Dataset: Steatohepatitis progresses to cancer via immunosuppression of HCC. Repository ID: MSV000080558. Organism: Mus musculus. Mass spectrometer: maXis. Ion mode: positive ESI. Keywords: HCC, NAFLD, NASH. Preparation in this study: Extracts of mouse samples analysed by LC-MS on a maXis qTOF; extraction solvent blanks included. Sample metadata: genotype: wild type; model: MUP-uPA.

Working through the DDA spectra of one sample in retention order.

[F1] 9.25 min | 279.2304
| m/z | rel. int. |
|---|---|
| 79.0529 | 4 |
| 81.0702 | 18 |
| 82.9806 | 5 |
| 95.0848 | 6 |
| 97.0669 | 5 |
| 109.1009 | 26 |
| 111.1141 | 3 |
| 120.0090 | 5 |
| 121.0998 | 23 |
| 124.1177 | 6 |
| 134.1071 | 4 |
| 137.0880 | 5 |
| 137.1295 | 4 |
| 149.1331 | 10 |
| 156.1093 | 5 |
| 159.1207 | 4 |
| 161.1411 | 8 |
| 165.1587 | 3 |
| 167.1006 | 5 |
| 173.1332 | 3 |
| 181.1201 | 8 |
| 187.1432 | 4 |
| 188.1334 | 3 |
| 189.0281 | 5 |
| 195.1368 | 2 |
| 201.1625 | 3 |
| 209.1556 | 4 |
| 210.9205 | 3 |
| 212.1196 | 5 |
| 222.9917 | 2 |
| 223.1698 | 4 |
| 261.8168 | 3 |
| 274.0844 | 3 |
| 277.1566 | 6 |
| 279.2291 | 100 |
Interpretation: Composition C18H31O2+; not identified further. Estimated probability 0.98.
Peak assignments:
- 279.2291 = C18H31O2+ precursor
- 223.1698 = C14H23O2+ (C4H8 lost)
- 201.1625 = C15H21+ (C3H10O2 lost)
- 195.1368 = C12H19O2+ (C6H12 lost)
- 181.1201 = C11H17O2+ (C7H14 lost)
- 149.1331 = C11H17+ (C7H14O2 lost)
- 137.1295 = C10H17+ (C8H14O2 lost)
- 121.0998 = C9H13+ (C9H18O2 lost)
- 111.1141 = C8H15+ (C10H16O2 lost)
- 109.1009 = C8H13+ (C10H18O2 lost)
- 95.0848 = C7H11+ (C11H20O2 lost)
- 81.0702 = C6H9+ (C12H22O2 lost)
- 79.0529 = C6H7+

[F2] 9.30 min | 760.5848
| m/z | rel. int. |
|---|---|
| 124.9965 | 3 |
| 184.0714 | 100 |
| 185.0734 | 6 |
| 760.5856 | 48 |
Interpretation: C42H83NO8P+; most likely C42H82NO8P as [M+H]+. No structure assigned. Class: Glycerophospholipids. Estimated probability 0.98.
Peak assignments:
- 184.0714 = C5H15NO4P+

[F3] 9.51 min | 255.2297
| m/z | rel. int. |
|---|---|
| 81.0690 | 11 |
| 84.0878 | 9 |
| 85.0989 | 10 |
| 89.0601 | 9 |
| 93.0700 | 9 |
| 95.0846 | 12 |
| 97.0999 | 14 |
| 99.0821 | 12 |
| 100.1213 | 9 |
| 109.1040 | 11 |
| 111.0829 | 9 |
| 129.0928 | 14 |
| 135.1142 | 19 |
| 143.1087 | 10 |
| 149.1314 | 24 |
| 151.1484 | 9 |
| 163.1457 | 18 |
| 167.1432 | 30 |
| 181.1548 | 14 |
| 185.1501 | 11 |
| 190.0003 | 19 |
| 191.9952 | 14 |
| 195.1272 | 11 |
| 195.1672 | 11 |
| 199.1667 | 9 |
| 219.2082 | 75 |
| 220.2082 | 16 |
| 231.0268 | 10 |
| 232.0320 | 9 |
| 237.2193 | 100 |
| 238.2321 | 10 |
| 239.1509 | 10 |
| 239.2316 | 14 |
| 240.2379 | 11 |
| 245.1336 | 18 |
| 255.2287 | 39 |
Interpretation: Composition C16H31O2+; not identified further. Estimated probability 0.95.
Peak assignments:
- 255.2287 = C16H31O2+ precursor
- 237.2193 = C16H29O+ (H2O lost)
- 219.2082 = C16H27+ (2 H2O lost)
- 199.1667 = C12H23O2+ (C4H8 lost)
- 185.1501 = C11H21O2+ (C5H10 lost)
- 167.1432 = C11H19O+ (C5H12O lost)
- 151.1484 = C11H19+ (C5H12O2 lost)
- 135.1142 = C10H15+ (C6H16O2 lost)
- 97.0999 = C7H13+ (C9H18O2 lost)
- 95.0846 = C7H11+ (C9H20O2 lost)
- 93.0700 = C7H9+ (C9H22O2 lost)
- 85.0989 = C6H13+ (C10H18O2 lost)
- 81.0690 = C6H9+ (C10H22O2 lost)
Structure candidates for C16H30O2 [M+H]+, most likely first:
- 5-hexadecanolide, CCCCCCCCCCCC1CCCC(=O)O1, p=0.10
- other, p=0.90

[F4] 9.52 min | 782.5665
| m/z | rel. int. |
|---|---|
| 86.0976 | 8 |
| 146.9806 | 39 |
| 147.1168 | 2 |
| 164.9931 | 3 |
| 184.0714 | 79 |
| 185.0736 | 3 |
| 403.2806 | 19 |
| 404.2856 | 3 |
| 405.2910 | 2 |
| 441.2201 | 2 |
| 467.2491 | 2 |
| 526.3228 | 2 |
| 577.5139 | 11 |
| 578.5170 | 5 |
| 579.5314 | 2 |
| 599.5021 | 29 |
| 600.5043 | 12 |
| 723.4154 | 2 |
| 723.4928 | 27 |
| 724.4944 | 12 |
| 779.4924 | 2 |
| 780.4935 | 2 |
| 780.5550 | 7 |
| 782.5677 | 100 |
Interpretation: Composition C42H82NNaO8P+; not identified further. Estimated probability 0.97.
Peak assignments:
- 782.5677 = C42H82NNaO8P+ precursor
- 723.4928 = C39H73NaO8P+ (C3H9N lost)
- 146.9806 = C2H5NaO4P+
- 86.0976 = C5H12N+

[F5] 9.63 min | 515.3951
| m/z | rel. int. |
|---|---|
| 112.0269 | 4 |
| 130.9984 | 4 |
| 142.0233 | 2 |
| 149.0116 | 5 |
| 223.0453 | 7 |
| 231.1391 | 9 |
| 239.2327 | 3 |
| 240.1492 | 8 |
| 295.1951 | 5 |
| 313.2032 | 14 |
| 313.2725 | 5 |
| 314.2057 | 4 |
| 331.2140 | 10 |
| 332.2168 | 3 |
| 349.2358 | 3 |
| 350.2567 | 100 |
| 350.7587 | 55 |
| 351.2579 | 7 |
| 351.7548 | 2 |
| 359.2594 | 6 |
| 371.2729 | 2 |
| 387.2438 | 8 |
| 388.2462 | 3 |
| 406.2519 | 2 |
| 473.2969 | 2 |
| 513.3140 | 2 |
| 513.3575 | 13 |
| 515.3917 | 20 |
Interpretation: Unassigned.

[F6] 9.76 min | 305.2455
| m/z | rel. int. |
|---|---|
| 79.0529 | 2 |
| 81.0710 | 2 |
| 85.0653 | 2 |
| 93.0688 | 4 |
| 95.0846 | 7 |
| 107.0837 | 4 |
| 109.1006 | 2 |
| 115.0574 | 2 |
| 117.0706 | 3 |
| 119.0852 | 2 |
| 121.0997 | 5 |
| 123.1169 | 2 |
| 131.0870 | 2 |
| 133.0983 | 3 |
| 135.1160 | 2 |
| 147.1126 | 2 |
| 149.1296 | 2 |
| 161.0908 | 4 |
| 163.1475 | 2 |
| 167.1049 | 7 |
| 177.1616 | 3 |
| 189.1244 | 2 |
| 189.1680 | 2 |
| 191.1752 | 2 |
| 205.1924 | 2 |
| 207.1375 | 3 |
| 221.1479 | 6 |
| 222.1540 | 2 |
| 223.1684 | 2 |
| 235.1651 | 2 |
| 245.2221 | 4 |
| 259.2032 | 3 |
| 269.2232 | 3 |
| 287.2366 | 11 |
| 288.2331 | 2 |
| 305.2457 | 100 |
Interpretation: [M+H]+ of C20H32O2. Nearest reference: FA 20:4; the fit is partial. Double-bond position and branching are not determined.
Peak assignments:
- 305.2457 = C20H33O2+ precursor
- 287.2366 = C20H31O+ (H2O lost)
- 269.2232 = C20H29+ (2 H2O lost)
- 259.2032 = C18H27O+ (C2H6O lost)
- 245.2221 = C18H29+ (C2H4O2 lost)
- 235.1651 = C15H23O2+ (C5H10 lost)
- 223.1684 = C14H23O2+ (C6H10 lost)
- 207.1375 = C13H19O2+ (C7H14 lost)
- 205.1924 = C15H25+ (C5H8O2 lost)
- 189.1244 = C13H17O+ (C7H16O lost)
- 177.1616 = C13H21+ (C7H12O2 lost)
- 167.1049 = C10H15O2+ (C10H18 lost)
- 163.1475 = C12H19+ (C8H14O2 lost)
- 149.1296 = C11H17+ (C9H16O2 lost)
- 135.1160 = C10H15+ (C10H18O2 lost)
- 133.0983 = C10H13+ (C10H20O2 lost)
- 123.1169 = C9H15+ (C11H18O2 lost)
- 121.0997 = C9H13+ (C11H20O2 lost)
- 119.0852 = C9H11+ (C11H22O2 lost)
- 109.1006 = C8H13+ (C12H20O2 lost)
- 107.0837 = C8H11+ (C12H22O2 lost)
- 95.0846 = C7H11+
- 93.0688 = C7H9+

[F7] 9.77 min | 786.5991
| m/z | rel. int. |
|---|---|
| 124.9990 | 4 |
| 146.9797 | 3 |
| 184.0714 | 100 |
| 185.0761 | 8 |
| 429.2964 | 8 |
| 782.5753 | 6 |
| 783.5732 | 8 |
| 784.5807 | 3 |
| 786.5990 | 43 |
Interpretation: Composition C44H85NO8P+; not identified further. Class: Glycerophospholipids. Estimated probability 1.00.
Peak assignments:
- 786.5990 = C44H85NO8P+ precursor
- 184.0714 = C5H15NO4P+
- 124.9990 = C2H6O4P+

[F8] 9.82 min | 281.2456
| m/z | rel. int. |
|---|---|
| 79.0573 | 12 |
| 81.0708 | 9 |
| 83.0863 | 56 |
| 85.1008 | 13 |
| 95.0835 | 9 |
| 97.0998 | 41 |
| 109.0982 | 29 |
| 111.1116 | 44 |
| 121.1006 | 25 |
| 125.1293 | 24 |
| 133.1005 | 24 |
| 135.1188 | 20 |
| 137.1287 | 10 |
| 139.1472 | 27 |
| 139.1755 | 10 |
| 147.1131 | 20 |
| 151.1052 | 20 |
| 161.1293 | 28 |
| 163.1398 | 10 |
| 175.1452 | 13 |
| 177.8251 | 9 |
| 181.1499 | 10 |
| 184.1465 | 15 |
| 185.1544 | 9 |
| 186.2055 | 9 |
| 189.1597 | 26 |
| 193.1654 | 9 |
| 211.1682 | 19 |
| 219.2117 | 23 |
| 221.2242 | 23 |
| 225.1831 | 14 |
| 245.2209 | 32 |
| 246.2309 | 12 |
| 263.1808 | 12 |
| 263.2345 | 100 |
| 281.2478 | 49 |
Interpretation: Composition C18H33O2+; not identified further. Estimated probability 0.99.
Peak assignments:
- 281.2478 = C18H33O2+ precursor
- 263.2345 = C18H31O+ (H2O lost)
- 225.1831 = C14H25O2+ (C4H8 lost)
- 221.2242 = C16H29+ (C2H4O2 lost)
- 211.1682 = C13H23O2+ (C5H10 lost)
- 139.1472 = C10H19+ (C8H14O2 lost)
- 133.1005 = C10H13+ (C8H20O2 lost)
- 121.1006 = C9H13+ (C9H20O2 lost)
- 97.0998 = C7H13+ (C11H20O2 lost)
- 95.0835 = C7H11+ (C11H22O2 lost)
- 85.1008 = C6H13+ (C12H20O2 lost)
- 83.0863 = C6H11+ (C12H22O2 lost)
- 81.0708 = C6H9+
